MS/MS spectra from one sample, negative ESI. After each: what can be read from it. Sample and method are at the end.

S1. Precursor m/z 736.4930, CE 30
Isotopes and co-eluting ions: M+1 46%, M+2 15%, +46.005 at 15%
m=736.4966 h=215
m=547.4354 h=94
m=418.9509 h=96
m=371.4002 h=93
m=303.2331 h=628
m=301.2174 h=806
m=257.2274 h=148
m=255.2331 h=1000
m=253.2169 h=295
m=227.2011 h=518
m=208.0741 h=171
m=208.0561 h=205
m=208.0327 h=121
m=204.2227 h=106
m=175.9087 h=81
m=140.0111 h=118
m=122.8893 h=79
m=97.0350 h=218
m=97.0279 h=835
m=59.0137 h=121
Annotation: PE 36:5, C41H72NO8P, [M-H]-; phosphatidylethanolamine by its class-specific fragments. Sum composition; the individual chains are not resolved. Retention 13.3 min.
Annotated peaks: 59.0137: C2H3O2-; 140.0111: C2H7NO4P-; 208.0741: C7H15NO4P-; 227.2011: C14H27O2-; 253.2169: C16H29O2-; 255.2331: C16H31O2-; 257.2274: C19H29-; 301.2174: C20H29O2-; 303.2331: C20H31O2-; 547.4354: C34H59O5-; 736.4966: C41H71NO8P- (precursor)

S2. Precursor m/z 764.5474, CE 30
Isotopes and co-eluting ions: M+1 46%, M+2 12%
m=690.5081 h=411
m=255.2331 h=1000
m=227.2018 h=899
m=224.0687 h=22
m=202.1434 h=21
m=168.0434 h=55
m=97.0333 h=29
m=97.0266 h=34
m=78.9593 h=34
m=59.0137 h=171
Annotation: Level 3: PC 14:0_16:0 | C38H76NO8P | [M+CH3COO]-. Retention 13.2 min.
Annotated peaks: 59.0137: C2H3O2-; 168.0434: C4H11NO4P-; 227.2018: C14H27O2-; 255.2331: C16H31O2-; 690.5081: C37H73NO8P- (C3H6O2 lost)

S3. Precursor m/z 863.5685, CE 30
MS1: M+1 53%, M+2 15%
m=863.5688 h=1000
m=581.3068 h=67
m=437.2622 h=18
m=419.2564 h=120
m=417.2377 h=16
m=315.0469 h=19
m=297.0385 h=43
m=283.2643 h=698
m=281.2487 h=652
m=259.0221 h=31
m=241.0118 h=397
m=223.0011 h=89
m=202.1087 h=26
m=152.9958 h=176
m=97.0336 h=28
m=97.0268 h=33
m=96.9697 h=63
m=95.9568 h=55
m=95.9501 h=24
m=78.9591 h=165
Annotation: Head-group and chain ions give phosphatidylinositol: PI 18:0_18:1, C45H85O13P, [M-H]-. Retention 13.3 min.
Annotated peaks: 78.9591: O3P-; 96.9697: H2O4P-; 152.9958: C3H6O5P-; 223.0011: C6H8O7P-; 241.0118: C6H10O8P-; 259.0221: C6H12O9P-; 281.2487: C18H33O2-; 283.2643: C18H35O2-; 581.3068: C27H50O11P-; 863.5688: C45H84O13P- (precursor)

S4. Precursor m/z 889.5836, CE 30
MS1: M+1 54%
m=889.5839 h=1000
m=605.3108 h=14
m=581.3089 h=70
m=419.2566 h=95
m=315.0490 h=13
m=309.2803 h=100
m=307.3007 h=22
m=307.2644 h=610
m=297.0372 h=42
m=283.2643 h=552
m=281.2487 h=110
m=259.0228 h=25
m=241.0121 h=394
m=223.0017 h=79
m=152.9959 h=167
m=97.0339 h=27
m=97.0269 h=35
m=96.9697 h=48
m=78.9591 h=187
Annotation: [M-H]- of PI 18:0_20:2, C47H87O13P (rule-based lipid annotation). Double-bond positions are not determined. Retention 13.4 min.
Annotated peaks: 78.9591: O3P-; 96.9697: H2O4P-; 152.9959: C3H6O5P-; 223.0017: C6H8O7P-; 241.0121: C6H10O8P-; 259.0228: C6H12O9P-; 281.2487: C18H33O2-; 283.2643: C18H35O2-; 297.0372: C9H14O9P-; 307.2644: C20H35O2-; 309.2803: C20H37O2-; 581.3089: C27H50O11P-; 889.5839: C47H86O13P- (precursor)

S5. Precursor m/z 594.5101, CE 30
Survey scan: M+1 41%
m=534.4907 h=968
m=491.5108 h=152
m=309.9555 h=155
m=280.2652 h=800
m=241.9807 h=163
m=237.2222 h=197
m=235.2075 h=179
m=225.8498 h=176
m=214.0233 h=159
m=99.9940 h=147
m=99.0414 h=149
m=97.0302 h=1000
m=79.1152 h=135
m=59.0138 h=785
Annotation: Ion formula C36H68NO5-; adduct and structure open. (p = 1.00). Retention 13.3 min.
Annotated peaks: 59.0138: C2H3O2-; 97.0302: C5H5O2-; 235.2075: C16H27O-; 237.2222: C16H29O-; 280.2652: C18H34NO-; 534.4907: C34H64NO3- (C2H4O2 lost)

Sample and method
Species: Mus musculus
Instrument: Thermo Q Exactive Plus Orbitrap
Study design: Mouse N2A cells lacking Piezo1 were transfected with an empty tdTomato vector (mock), TMEM120A or TMEM120B. Lipid profiles were compared to test whether TMEM120A changes cellular lipid content, which could explain its inhibition of PIEZO2 channels.
Strain: N2A Piezo1 knockout cell line
Time: 48 hours after transfection
Material: Neuro2A cells
Method: negative ionization, reversed phase lipidomics
Run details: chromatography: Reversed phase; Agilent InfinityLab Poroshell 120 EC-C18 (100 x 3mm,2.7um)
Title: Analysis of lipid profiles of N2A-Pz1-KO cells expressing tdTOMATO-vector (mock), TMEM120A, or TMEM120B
